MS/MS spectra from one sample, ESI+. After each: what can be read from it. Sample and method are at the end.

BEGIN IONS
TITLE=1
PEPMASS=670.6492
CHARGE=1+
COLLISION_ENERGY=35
670.6490 100 C45H84NO2+ (precursor)
300.2892 14 C18H38NO2+
95.0851 10 C7H11+
81.0695 7 C6H9+
371.3678 7
149.1321 6 C11H17+
109.1008 6 C8H13+
163.1477 6 C12H19+
135.1165 6 C10H15+
121.1008 4 C9H13+
123.1165 3 C9H15+
97.1008 3 C7H13+
83.0853 3 C6H11+
189.1636 2 C14H21+
END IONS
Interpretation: Ion formula C45H84NO2+; adduct and structure open. Class: Steroids and steroid derivatives. tR 9.0 min.

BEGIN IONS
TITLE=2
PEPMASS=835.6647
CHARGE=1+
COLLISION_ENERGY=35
835.6597 100 C47H93N2NaO6P+ (precursor)
776.5916 78 C44H84NNaO6P+
652.5995 76
89.0594 50
133.0856 43
177.1117 23
146.9816 12 C2H5NaO4P+
221.1379 9
199.1247 8
117.0907 7 C6H13O2+
341.3416 6 C22H45O2+
645.5995 5
243.1508 5
489.4669 4 C33H61O2+
END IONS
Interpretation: [M+Na]+ of SM 42:2;O2, C47H93N2O6P. tR 9.0 min.

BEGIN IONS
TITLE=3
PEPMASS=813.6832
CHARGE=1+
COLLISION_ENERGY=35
184.0730 100 C5H15NO4P+
124.9995 7 C2H6O4P+
813.6845 5 C47H94N2O6P+ (precursor)
END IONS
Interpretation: Ion C47H94N2O6P+, likely [M+H]+ of C47H93N2O6P; structure open. Class: Sphingolipids. tR 9.0 min.

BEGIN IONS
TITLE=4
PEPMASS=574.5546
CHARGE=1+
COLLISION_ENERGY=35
234.2213 100 C16H28N+
556.5448 17 C38H70NO+
108.0804 4 C7H10N+
262.2526 4 C18H32N+
94.0648 3
END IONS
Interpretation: Ion formula C38H72NO2+; adduct and structure open. tR 9.0 min.

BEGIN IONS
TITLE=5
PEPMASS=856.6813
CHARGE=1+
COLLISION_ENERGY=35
235.0956 100 C13H15O4+
184.0731 87 C5H15NO4P+
197.0801 85 C10H13O4+
109.1008 74 C8H13+
198.9128 60
307.1927 60 C21H25NO+•
132.0531 57
451.2962 56 C26H44O4P+
403.0025 54
216.8428 52
157.1456 48
95.0850 38 C7H11+
104.0436 30
END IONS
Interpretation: Formula only (level 4): ion C49H95NO8P+; adduct uncertain. tR 9.0 min.

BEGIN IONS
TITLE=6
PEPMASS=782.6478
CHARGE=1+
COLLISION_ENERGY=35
227.1273 100 C12H19O4+
483.3676 94 C28H51O6+
509.3833 92 C30H53O6+
577.5183 74 C37H69O4+
747.6126 55 C46H83O7+
491.3741 27
264.2681 22 C18H34N+
189.1116 21 C9H17O4+
125.0957 20 C8H13O+
97.1008 19 C7H13+
95.0852 10 C7H11+
602.5906 9
109.1009 8 C8H13+
634.5980 8
END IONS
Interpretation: Ion formula C46H88NO8+; adduct and structure open. Class: Glycerolipids. tR 9.0 min.

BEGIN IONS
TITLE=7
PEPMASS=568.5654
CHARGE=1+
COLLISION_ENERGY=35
284.2944 100 C18H38NO+
568.5656 91 C36H74NO3+ (precursor)
550.5555 61 C36H72NO2+
302.3047 36 C18H40NO2+
89.0594 29
266.2838 27 C18H36N+
133.0855 17
532.5443 13 C36H70NO+
177.1118 10
95.0851 7 C7H11+
327.2010 6
254.2836 6 C17H36N+
109.1009 6 C8H13+
73.0282 6
END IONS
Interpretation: Tentative: Cer 36:0;O2 (C36H73NO3, [M+H]+). Sum composition; the individual chains are not resolved. (ceramide). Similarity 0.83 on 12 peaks. tR 9.0 min.

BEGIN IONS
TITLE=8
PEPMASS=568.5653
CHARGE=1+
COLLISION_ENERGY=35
284.2943 100 C18H38NO+
568.5660 84 C36H74NO3+ (precursor)
550.5553 67 C36H72NO2+
302.3049 35 C18H40NO2+
89.0594 33
266.2838 31 C18H36N+
133.0855 25
532.5457 19
254.2834 10 C17H36N+
95.0852 8 C7H11+
87.0437 7
177.1117 7
83.0851 7
81.0697 7
END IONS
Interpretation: C36H73NO3, [M+H]+: Cer 36:0;O2 or an isomer (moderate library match). (ceramide). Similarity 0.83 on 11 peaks. tR 9.0 min.

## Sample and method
Organism or sample type: Homo sapiens
Acquired on: Obitrap ID-X Tribrid
Clinical group: deceased body donor
Decomposition stage: Skeletonised
Material: tibial bone
Time: 219 days post-mortem
Method: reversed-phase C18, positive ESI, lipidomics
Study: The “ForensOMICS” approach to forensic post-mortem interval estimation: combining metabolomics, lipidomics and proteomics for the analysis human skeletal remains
